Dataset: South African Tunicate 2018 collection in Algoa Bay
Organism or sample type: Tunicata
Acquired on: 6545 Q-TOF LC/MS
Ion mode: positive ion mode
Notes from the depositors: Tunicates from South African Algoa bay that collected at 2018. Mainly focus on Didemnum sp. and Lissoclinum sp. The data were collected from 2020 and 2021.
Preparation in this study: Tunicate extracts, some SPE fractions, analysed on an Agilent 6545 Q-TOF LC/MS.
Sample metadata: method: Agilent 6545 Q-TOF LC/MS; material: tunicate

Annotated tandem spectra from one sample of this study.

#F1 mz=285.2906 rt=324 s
strong (>30%): 57.0704 [C4H9+]
medium (5-30%): 55.0545 [C4H7+] 58.0728 91.0537 [C7H7+ (C10H30N2O lost)] 105.0683 106.9465 120.9509 127.0547 200.1133 201.8818
-> Ion C17H37N2O+, likely [M+H]+ of C17H36N2O; structure open. Confidence 0.93.

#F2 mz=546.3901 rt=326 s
strong (>30%): 104.1065 [C5H14NO+] 184.0735 487.3163 [C24H49NaO6P+ (C3H9N lost)] 546.3900 [C27H58NNaO6P+ precursor]
medium (5-30%): 86.0960 [C5H12N+] 105.1102 488.3195 489.3227
weak (<5%): 120.0874 155.0098
-> Ion C27H58NNaO6P+, likely [M+Na]+ of C27H58NO6P; structure open. Likely class: Glycerophospholipids. Confidence 0.96.
Possible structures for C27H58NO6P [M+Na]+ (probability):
- Edelfosine, CCCCCCCCCCCCCCCCCCOCC(COP(=O)([O-])OCC[N+](C)(C)C)OC 0.46
- something else 0.54

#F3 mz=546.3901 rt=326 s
strong (>30%): 86.0966 [C5H12N+] 104.1065 [C5H14NO+]
medium (5-30%): 60.0803 [C3H10N+] 87.0999 89.0598 105.1097 146.9825 [C2H5NaO4P+] 182.0744 487.3151 [C24H49NaO6P+ (C3H9N lost)] 488.3162
-> Ion C27H58NNaO6P+, likely [M+Na]+ of C27H58NO6P; structure open. Likely class: Glycerophospholipids. Confidence 0.92.
Possible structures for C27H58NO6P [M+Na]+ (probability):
- Edelfosine, CCCCCCCCCCCCCCCCCCOCC(COP(=O)([O-])OCC[N+](C)(C)C)OC 0.47
- PC(O-1:0/O-18:0), CCCCCCCCCCCCCCCCCCOC(COC)COP(=O)([O-])OCC[N+](C)(C)C 0.04
- something else 0.49

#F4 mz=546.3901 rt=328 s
strong (>30%): 104.1068 [C5H14NO+] 487.3156 [C24H49NaO6P+ (C3H9N lost)] 546.3899 [C27H58NNaO6P+ precursor]
medium (5-30%): 71.0855 [C5H11+] 86.0970 [C5H12N+] 133.0852 177.1115 184.0748 488.3231 503.4913
-> Ion C27H58NNaO6P+, likely [M+Na]+ of C27H58NO6P; structure open. Likely class: Glycerophospholipids. Confidence 0.92.
Possible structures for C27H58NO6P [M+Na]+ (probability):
- Edelfosine, CCCCCCCCCCCCCCCCCCOCC(COP(=O)([O-])OCC[N+](C)(C)C)OC 0.46
- something else 0.54

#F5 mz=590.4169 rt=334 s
strong (>30%): 104.1066 [C5H14NO+] 531.3422 [C26H53NaO7P+ (C3H9N lost)] 590.4148 [C29H62NNaO7P+ precursor]
medium (5-30%): 86.0968 [C5H12N+] 105.1104 184.0728 532.3444
-> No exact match. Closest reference: LPC O-18:0 ([M+Na]+ 532.3737), shifted by +58.0419 (+C3H6O). (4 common, 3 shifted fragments) So [M+Na]+ of C29H62NO7P. Treat the relationship as a lead only.

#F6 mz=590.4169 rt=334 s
strong (>30%): 86.0966 [C5H12N+] 104.1066 [C5H14NO+] 531.3425 [C26H53NaO7P+ (C3H9N lost)] 532.3444
medium (5-30%): 87.1019 103.0383 146.9814 [C2H5NaO4P+] 184.0742 487.3178
weak (<5%): 56.0579
-> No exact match. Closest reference: LPC O-18:0 ([M+Na]+ 532.3737), shifted by +58.0419 (+C3H6O). (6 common, 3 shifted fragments) Ion C29H62NNaO7P+, neutral C29H62NO7P. The formula is firmer than the structure.

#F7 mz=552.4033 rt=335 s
strong (>30%): 86.0967 [C5H12N+] 104.1069 [C5H14NO+] 124.9995 [C2H6O4P+] 184.0734
medium (5-30%): 57.0705 [C4H9+] 60.0812 [C3H10N+] 61.0846 71.0743 87.0998 98.9840 [H4O4P+]
-> lysophosphatidylcholine; LPC 20:0; C28H58NO7P; [M+H]+. The spectrum gives chain length, not branching or attachment site.

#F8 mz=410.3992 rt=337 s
strong (>30%): 55.0547 [C4H7+] 62.0603 [C2H8NO+] 67.0549 [C5H7+] 69.0699 [C5H9+] 72.0445 [C3H6NO+] 74.0602 [C3H8NO+] 81.0696 [C6H9+] 83.0859 [C6H11+] 86.0596 [C4H8NO+] 392.3885 [C26H50NO+ (H2O lost)]
-> Fragments are those of a N-acylethanolamine. Mass fits NAE 24:1, C26H51NO2, as [M+H]+.

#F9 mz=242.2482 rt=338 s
strong (>30%): 57.0702 [C4H9+ (C11H23NO lost)]
medium (5-30%): 55.0173 [C3H3O+ (C12H29N lost)] 55.0544 [C4H7+ (C11H25NO lost)] 58.0732 67.0310 67.9343 103.0542 159.1164
weak (<5%): 128.0609
-> Composition C15H32NO+; not identified further. Confidence 0.97.

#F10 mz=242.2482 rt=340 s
strong (>30%): 57.0706 [C4H9+ (C11H23NO lost)] 58.0649 [C3H8N+ (C12H24O lost)] 67.0407
medium (5-30%): 141.0696
-> Composition C15H32NO+; not identified further. Confidence 0.99.
Possible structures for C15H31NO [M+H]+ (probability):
- octapinol, CCCC(CCC)CC1CCN(CCO)CC1 0.28
- CC(C)COCCCNC1CC(C)CC(C)C1 0.03
- something else 0.69

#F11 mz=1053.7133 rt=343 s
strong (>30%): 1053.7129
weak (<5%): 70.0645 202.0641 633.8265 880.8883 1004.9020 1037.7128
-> Unassigned.

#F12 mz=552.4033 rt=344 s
strong (>30%): 104.1071 [C5H14NO+] 184.0735 552.4023 [C28H59NO7P+ precursor]
medium (5-30%): 60.0809 [C3H10N+] 185.0780 534.3903 [C28H57NO6P+ (H2O lost)] 535.3961
weak (<5%): 105.1112 127.0490 258.1089 [C8H21NO6P+]
-> Lipid: LPC 20:0 (C28H58NO7P, [M+H]+). Branching and the place of the chain on the backbone are not determined.
